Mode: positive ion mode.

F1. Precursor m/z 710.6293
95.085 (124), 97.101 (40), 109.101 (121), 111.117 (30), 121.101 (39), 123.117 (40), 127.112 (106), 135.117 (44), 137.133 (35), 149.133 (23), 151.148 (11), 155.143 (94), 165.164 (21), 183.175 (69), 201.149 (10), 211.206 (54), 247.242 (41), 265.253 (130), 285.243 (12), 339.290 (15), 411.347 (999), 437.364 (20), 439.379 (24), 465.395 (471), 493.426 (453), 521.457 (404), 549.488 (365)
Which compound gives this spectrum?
Level 3: TG 40:1 | C43H80O6 | [M+NH4]+. Sum composition; the individual chains are not resolved. Observed at 1523 s.
Peak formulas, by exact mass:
95.085 C7H11+
97.101 C7H13+
109.101 C8H13+
123.117 C9H15+
127.112 C8H15O+
135.117 C10H15+
155.143 C10H19O+
183.175 C12H23O+
211.206 C14H27O+
247.242 C18H31+
265.253 C18H33O+
411.347 C25H47O4+
465.395 C29H53O4+
493.426 C31H57O4+
521.457 C33H61O4+
549.488 C35H65O4+

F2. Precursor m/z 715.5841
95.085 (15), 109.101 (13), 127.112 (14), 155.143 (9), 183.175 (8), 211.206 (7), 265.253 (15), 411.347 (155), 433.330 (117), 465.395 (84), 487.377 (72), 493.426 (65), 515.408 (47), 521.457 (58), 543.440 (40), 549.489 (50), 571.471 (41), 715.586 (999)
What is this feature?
C43H80NaO6+; most likely C43H80O6 as [M+Na]+. No structure assigned. Class: Glycerolipids. (p = 0.97). Observed at 1524 s.
Peak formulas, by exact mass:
95.085 C7H11+
109.101 C8H13+
127.112 C8H15O+
155.143 C10H19O+
183.175 C12H23O+
211.206 C14H27O+
265.253 C18H33O+
411.347 C25H47O4+
465.395 C29H53O4+
487.377 C29H52NaO4+
493.426 C31H57O4+
515.408 C31H56NaO4+
521.457 C33H61O4+
543.440 C33H60NaO4+
571.471 C35H64NaO4+
715.586 C43H80NaO6+ (precursor)

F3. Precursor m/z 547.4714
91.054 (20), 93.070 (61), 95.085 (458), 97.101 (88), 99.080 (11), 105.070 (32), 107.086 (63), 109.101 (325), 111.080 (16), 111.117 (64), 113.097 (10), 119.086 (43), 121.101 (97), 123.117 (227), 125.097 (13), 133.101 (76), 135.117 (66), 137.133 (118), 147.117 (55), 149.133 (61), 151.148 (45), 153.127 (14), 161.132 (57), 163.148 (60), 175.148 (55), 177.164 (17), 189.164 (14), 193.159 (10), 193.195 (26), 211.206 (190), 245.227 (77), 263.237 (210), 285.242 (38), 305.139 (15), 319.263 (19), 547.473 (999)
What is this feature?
Composition C35H63O4+; not identified further. (p = 0.97). Observed at 1525 s.
Peak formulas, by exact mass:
91.054 C7H7+
93.070 C7H9+
95.085 C7H11+
97.101 C7H13+
105.070 C8H9+
107.086 C8H11+
109.101 C8H13+
111.117 C8H15+
119.086 C9H11+
121.101 C9H13+
123.117 C9H15+
133.101 C10H13+
135.117 C10H15+
137.133 C10H17+
147.117 C11H15+
149.133 C11H17+
151.148 C11H19+
161.132 C12H17+
163.148 C12H19+
175.148 C13H19+
193.195 C14H25+
211.206 C14H27O+
245.227 C18H29+
263.237 C18H31O+
285.242 C17H33O3+
319.263 C21H35O2+
547.473 C35H63O4+ (precursor)

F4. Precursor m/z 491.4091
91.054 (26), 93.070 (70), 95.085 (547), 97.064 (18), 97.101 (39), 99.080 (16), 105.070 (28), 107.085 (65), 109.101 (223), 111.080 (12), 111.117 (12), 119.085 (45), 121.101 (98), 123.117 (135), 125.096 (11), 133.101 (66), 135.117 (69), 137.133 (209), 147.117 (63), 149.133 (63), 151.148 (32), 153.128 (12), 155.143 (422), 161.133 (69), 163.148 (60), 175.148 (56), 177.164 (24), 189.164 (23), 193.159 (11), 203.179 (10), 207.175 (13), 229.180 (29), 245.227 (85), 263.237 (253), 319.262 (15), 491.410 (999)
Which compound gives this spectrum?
Composition C31H55O4+; not identified further. (p = 0.98). Observed at 1526 s.
Peak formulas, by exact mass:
91.054 C7H7+
93.070 C7H9+
95.085 C7H11+
97.101 C7H13+
105.070 C8H9+
107.085 C8H11+
109.101 C8H13+
119.085 C9H11+
121.101 C9H13+
123.117 C9H15+
133.101 C10H13+
135.117 C10H15+
137.133 C10H17+
147.117 C11H15+
149.133 C11H17+
151.148 C11H19+
155.143 C10H19O+
161.133 C12H17+
163.148 C12H19+
175.148 C13H19+
177.164 C13H21+
189.164 C14H21+
229.180 C13H25O3+
245.227 C18H29+
263.237 C18H31O+
491.410 C31H55O4+ (precursor)

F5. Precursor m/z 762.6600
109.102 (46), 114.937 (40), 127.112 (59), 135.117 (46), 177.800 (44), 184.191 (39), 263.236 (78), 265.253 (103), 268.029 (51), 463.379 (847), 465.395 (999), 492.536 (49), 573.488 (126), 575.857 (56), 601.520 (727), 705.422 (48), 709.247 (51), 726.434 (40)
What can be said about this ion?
triacylglycerol; TG 44:3; C47H84O6; [M+NH4]+. Only the total of carbons and double bonds is known. Observed at 1527 s.
Peak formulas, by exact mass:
109.102 C8H13+
127.112 C8H15O+
135.117 C10H15+
263.236 C18H31O+
265.253 C18H33O+
463.379 C29H51O4+
465.395 C29H53O4+
573.488 C37H65O4+
601.520 C39H69O4+

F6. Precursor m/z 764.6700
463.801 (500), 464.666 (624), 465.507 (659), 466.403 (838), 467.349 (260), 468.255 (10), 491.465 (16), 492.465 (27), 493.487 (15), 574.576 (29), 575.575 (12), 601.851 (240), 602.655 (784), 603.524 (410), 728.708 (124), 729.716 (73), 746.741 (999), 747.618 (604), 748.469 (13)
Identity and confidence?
No confident match or formula. Observed at 1529 s.

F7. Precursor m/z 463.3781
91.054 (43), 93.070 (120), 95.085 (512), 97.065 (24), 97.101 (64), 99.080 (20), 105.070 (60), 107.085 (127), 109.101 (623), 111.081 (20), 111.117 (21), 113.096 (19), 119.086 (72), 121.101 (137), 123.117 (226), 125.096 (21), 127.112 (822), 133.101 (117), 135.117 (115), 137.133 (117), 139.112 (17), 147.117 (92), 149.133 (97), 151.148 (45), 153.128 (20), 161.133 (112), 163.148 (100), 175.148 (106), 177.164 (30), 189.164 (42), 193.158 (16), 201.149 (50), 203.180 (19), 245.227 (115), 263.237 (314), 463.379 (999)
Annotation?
Composition C29H51O4+; not identified further. (p = 1.00). Observed at 1532 s.
Peak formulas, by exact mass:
91.054 C7H7+
93.070 C7H9+
95.085 C7H11+
97.101 C7H13+
105.070 C8H9+
107.085 C8H11+
109.101 C8H13+
119.086 C9H11+
121.101 C9H13+
123.117 C9H15+
127.112 C8H15O+
133.101 C10H13+
135.117 C10H15+
137.133 C10H17+
147.117 C11H15+
149.133 C11H17+
151.148 C11H19+
161.133 C12H17+
163.148 C12H19+
175.148 C13H19+
189.164 C14H21+
201.149 C11H21O3+
245.227 C18H29+
263.237 C18H31O+
463.379 C29H51O4+ (precursor)

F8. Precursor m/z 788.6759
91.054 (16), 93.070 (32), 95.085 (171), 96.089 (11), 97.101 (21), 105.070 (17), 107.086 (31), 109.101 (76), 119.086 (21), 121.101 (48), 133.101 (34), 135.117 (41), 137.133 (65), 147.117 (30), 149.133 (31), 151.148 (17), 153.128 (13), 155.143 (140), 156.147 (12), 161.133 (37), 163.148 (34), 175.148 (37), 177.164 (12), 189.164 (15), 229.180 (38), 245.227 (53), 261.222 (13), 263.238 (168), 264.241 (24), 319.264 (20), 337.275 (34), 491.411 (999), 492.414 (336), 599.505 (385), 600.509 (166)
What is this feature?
Level 3: TG 46:4 | C49H86O6 | [M+NH4]+. Observed at 1532 s.
Peak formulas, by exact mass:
95.085 C7H11+
109.101 C8H13+
121.101 C9H13+
135.117 C10H15+
137.133 C10H17+
155.143 C10H19O+
245.227 C18H29+
263.238 C18H31O+
491.411 C31H55O4+
599.505 C39H67O4+

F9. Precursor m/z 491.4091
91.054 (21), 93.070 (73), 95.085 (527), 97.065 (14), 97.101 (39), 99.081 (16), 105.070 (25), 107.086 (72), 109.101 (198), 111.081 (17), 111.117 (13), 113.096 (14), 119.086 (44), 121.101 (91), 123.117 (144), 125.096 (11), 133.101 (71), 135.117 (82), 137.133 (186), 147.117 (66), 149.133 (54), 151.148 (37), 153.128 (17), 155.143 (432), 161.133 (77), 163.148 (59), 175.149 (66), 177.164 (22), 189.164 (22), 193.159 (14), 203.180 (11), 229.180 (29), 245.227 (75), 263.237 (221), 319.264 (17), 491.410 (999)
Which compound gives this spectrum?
Composition C31H55O4+; not identified further. (p = 0.98) Co-elutes with F8, which gives this ion as a fragment: possibly formed in the source. Observed at 1535 s.
Peak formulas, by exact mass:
91.054 C7H7+
93.070 C7H9+
95.085 C7H11+
97.101 C7H13+
105.070 C8H9+
107.086 C8H11+
109.101 C8H13+
119.086 C9H11+
121.101 C9H13+
123.117 C9H15+
133.101 C10H13+
135.117 C10H15+
137.133 C10H17+
147.117 C11H15+
149.133 C11H17+
151.148 C11H19+
155.143 C10H19O+
161.133 C12H17+
163.148 C12H19+
175.149 C13H19+
177.164 C13H21+
189.164 C14H21+
229.180 C13H25O3+
245.227 C18H29+
263.237 C18H31O+
491.410 C31H55O4+ (precursor)

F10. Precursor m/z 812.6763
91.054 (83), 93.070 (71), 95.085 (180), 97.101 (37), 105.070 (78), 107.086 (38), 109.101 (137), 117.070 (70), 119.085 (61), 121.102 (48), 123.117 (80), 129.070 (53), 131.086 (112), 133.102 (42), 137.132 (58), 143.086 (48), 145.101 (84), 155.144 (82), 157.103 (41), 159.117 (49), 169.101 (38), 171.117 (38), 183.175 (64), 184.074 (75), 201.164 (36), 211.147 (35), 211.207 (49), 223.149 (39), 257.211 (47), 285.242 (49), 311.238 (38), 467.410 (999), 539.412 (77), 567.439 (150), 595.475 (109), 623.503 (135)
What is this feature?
triacylglycerol; TG 48:6; C51H86O6; [M+NH4]+. Observed at 1539 s.
Peak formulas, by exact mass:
91.054 C7H7+
93.070 C7H9+
95.085 C7H11+
105.070 C8H9+
109.101 C8H13+
117.070 C9H9+
119.085 C9H11+
121.102 C9H13+
123.117 C9H15+
129.070 C10H9+
131.086 C10H11+
133.102 C10H13+
137.132 C10H17+
143.086 C11H11+
145.101 C11H13+
155.144 C10H19O+
159.117 C12H15+
183.175 C12H23O+
211.207 C14H27O+
257.211 C15H29O3+
285.242 C17H33O3+
467.410 C29H55O4+
539.412 C35H55O4+
567.439 C37H59O4+
595.475 C39H63O4+
623.503 C41H67O4+

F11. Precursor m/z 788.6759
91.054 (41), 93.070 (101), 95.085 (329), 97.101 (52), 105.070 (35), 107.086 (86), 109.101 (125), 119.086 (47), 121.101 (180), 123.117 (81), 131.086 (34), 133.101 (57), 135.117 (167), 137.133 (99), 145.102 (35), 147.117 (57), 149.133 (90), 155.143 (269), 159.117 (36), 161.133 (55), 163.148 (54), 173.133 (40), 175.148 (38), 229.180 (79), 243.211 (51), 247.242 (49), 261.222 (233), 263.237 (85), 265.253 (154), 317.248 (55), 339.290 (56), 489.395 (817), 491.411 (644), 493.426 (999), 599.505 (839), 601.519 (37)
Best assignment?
Level 3: TG 46:4 | C49H86O6 | [M+NH4]+. Observed at 1543 s.
Peak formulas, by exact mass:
91.054 C7H7+
93.070 C7H9+
95.085 C7H11+
97.101 C7H13+
107.086 C8H11+
109.101 C8H13+
119.086 C9H11+
121.101 C9H13+
123.117 C9H15+
133.101 C10H13+
135.117 C10H15+
137.133 C10H17+
147.117 C11H15+
149.133 C11H17+
155.143 C10H19O+
161.133 C12H17+
163.148 C12H19+
229.180 C13H25O3+
243.211 C18H27+
247.242 C18H31+
261.222 C18H29O+
263.237 C18H31O+
265.253 C18H33O+
317.248 C21H33O2+
339.290 C21H39O3+
489.395 C31H53O4+
491.411 C31H55O4+
493.426 C31H57O4+
599.505 C39H67O4+

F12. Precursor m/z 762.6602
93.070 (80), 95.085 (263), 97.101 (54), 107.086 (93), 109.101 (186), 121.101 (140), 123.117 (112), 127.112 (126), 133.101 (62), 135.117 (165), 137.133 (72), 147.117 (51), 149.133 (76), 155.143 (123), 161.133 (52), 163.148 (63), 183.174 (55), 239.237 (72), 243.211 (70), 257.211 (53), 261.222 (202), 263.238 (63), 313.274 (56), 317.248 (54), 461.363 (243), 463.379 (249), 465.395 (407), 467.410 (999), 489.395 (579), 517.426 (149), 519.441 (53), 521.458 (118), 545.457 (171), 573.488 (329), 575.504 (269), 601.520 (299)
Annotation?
[M+NH4]+ of TG 44:3, C47H84O6 (rule-based lipid annotation). Sum composition; the individual chains are not resolved. Observed at 1545 s.
Peak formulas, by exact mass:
93.070 C7H9+
95.085 C7H11+
97.101 C7H13+
107.086 C8H11+
109.101 C8H13+
121.101 C9H13+
123.117 C9H15+
127.112 C8H15O+
133.101 C10H13+
135.117 C10H15+
137.133 C10H17+
147.117 C11H15+
149.133 C11H17+
155.143 C10H19O+
161.133 C12H17+
163.148 C12H19+
183.174 C12H23O+
239.237 C16H31O+
243.211 C18H27+
257.211 C15H29O3+
261.222 C18H29O+
263.238 C18H31O+
313.274 C19H37O3+
317.248 C21H33O2+
461.363 C29H49O4+
463.379 C29H51O4+
465.395 C29H53O4+
467.410 C29H55O4+
489.395 C31H53O4+
517.426 C33H57O4+
519.441 C33H59O4+
521.458 C33H61O4+
545.457 C35H61O4+
573.488 C37H65O4+
575.504 C37H67O4+
601.520 C39H69O4+

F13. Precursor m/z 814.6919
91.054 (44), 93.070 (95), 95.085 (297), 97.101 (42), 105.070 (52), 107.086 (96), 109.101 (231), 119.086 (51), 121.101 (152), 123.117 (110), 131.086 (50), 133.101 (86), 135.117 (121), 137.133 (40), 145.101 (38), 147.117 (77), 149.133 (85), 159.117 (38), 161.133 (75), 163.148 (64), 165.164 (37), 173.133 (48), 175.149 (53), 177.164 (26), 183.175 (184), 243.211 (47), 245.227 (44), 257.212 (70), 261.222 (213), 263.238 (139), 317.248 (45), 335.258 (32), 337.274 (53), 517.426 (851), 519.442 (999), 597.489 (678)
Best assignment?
triacylglycerol; TG 48:5; C51H88O6; [M+NH4]+. Observed at 1548 s.
Peak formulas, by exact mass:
91.054 C7H7+
93.070 C7H9+
95.085 C7H11+
97.101 C7H13+
105.070 C8H9+
107.086 C8H11+
109.101 C8H13+
119.086 C9H11+
121.101 C9H13+
123.117 C9H15+
131.086 C10H11+
133.101 C10H13+
135.117 C10H15+
137.133 C10H17+
147.117 C11H15+
149.133 C11H17+
161.133 C12H17+
163.148 C12H19+
173.133 C13H17+
175.149 C13H19+
183.175 C12H23O+
243.211 C18H27+
245.227 C18H29+
257.212 C15H29O3+
261.222 C18H29O+
263.238 C18H31O+
317.248 C21H33O2+
337.274 C21H37O3+
517.426 C33H57O4+
519.442 C33H59O4+
597.489 C39H65O4+

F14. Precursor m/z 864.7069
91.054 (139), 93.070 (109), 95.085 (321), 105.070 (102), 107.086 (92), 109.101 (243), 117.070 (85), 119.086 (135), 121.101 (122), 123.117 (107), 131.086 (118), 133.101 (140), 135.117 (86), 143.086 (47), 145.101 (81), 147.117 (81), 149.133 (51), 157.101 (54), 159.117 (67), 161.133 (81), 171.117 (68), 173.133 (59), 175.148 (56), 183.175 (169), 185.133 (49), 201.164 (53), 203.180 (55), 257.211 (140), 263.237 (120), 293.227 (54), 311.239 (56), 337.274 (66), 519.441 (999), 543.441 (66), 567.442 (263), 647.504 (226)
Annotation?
Level 3: TG 52:8 | C55H90O6 | [M+NH4]+. Observed at 1549 s.
Peak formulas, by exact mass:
91.054 C7H7+
93.070 C7H9+
95.085 C7H11+
105.070 C8H9+
107.086 C8H11+
109.101 C8H13+
117.070 C9H9+
119.086 C9H11+
121.101 C9H13+
123.117 C9H15+
131.086 C10H11+
133.101 C10H13+
135.117 C10H15+
143.086 C11H11+
145.101 C11H13+
147.117 C11H15+
149.133 C11H17+
157.101 C12H13+
159.117 C12H15+
161.133 C12H17+
171.117 C13H15+
173.133 C13H17+
175.148 C13H19+
183.175 C12H23O+
185.133 C14H17+
201.164 C15H21+
203.180 C15H23+
257.211 C15H29O3+
263.237 C18H31O+
293.227 C22H29+
337.274 C21H37O3+
519.441 C33H59O4+
543.441 C35H59O4+
567.442 C37H59O4+
647.504 C43H67O4+

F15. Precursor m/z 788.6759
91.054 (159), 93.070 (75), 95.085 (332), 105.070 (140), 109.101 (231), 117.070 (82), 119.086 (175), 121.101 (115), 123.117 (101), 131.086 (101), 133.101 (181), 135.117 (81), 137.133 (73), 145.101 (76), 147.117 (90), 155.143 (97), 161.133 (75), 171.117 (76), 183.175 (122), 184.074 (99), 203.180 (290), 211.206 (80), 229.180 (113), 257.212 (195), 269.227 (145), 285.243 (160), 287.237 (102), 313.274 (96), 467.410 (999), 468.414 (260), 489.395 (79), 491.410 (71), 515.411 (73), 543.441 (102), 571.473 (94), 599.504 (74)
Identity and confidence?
triacylglycerol; TG 46:4; C49H86O6; [M+NH4]+. Observed at 1554 s.
Peak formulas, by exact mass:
91.054 C7H7+
93.070 C7H9+
95.085 C7H11+
105.070 C8H9+
109.101 C8H13+
117.070 C9H9+
119.086 C9H11+
121.101 C9H13+
123.117 C9H15+
131.086 C10H11+
133.101 C10H13+
135.117 C10H15+
137.133 C10H17+
145.101 C11H13+
147.117 C11H15+
155.143 C10H19O+
161.133 C12H17+
171.117 C13H15+
183.175 C12H23O+
203.180 C15H23+
211.206 C14H27O+
229.180 C13H25O3+
257.212 C15H29O3+
269.227 C20H29+
285.243 C17H33O3+
287.237 C20H31O+
313.274 C19H37O3+
467.410 C29H55O4+
489.395 C31H53O4+
491.410 C31H55O4+
515.411 C33H55O4+
543.441 C35H59O4+
571.473 C37H63O4+
599.504 C39H67O4+

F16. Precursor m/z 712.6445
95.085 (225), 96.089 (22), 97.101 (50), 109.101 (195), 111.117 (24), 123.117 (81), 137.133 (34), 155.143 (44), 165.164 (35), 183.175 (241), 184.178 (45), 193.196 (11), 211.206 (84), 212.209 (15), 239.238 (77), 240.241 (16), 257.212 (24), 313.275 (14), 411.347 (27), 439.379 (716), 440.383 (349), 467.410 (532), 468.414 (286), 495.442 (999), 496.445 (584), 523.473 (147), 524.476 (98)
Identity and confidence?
Level 3: TG 40:0 | C43H82O6 | [M+NH4]+. Observed at 1556 s.
Peak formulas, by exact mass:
95.085 C7H11+
97.101 C7H13+
109.101 C8H13+
123.117 C9H15+
155.143 C10H19O+
183.175 C12H23O+
211.206 C14H27O+
239.238 C16H31O+
439.379 C27H51O4+
467.410 C29H55O4+
495.442 C31H59O4+
523.473 C33H63O4+

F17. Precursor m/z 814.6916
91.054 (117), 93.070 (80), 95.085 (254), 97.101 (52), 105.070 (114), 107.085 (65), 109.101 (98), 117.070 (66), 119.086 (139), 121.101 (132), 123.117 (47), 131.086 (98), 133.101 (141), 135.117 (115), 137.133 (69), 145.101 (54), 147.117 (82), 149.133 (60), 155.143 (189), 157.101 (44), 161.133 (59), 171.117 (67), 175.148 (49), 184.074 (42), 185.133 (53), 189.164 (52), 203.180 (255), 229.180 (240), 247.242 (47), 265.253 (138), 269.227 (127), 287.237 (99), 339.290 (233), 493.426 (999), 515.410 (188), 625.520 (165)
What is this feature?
triacylglycerol; TG 48:5; C51H88O6; [M+NH4]+. Sum composition; the individual chains are not resolved. Observed at 1559 s.
Peak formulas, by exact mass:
91.054 C7H7+
93.070 C7H9+
95.085 C7H11+
97.101 C7H13+
105.070 C8H9+
107.085 C8H11+
109.101 C8H13+
117.070 C9H9+
119.086 C9H11+
121.101 C9H13+
123.117 C9H15+
131.086 C10H11+
133.101 C10H13+
135.117 C10H15+
137.133 C10H17+
145.101 C11H13+
147.117 C11H15+
149.133 C11H17+
155.143 C10H19O+
157.101 C12H13+
161.133 C12H17+
171.117 C13H15+
175.148 C13H19+
185.133 C14H17+
189.164 C14H21+
203.180 C15H23+
229.180 C13H25O3+
247.242 C18H31+
265.253 C18H33O+
269.227 C20H29+
287.237 C20H31O+
339.290 C21H39O3+
493.426 C31H57O4+
515.410 C33H55O4+
625.520 C41H69O4+

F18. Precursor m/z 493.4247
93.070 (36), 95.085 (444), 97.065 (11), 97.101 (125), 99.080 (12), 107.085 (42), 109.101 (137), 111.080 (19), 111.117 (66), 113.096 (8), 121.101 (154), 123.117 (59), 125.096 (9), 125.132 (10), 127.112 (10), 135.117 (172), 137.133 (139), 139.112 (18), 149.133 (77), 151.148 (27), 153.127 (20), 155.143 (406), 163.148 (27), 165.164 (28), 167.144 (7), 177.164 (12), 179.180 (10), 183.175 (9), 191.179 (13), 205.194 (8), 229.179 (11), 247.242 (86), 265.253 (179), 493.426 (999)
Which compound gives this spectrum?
Composition C31H57O4+; not identified further. Class: Glycerolipids. (p = 0.98) Possibly an in-source product of F17. Observed at 1560 s.
Peak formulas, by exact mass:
93.070 C7H9+
95.085 C7H11+
97.101 C7H13+
107.085 C8H11+
109.101 C8H13+
111.080 C7H11O+
111.117 C8H15+
121.101 C9H13+
123.117 C9H15+
135.117 C10H15+
137.133 C10H17+
139.112 C9H15O+
149.133 C11H17+
151.148 C11H19+
153.127 C10H17O+
155.143 C10H19O+
163.148 C12H19+
165.164 C12H21+
247.242 C18H31+
265.253 C18H33O+
493.426 C31H57O4+ (precursor)

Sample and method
Source: Homo sapiens
Mass spectrometer: LTQ Velos ETD
Sample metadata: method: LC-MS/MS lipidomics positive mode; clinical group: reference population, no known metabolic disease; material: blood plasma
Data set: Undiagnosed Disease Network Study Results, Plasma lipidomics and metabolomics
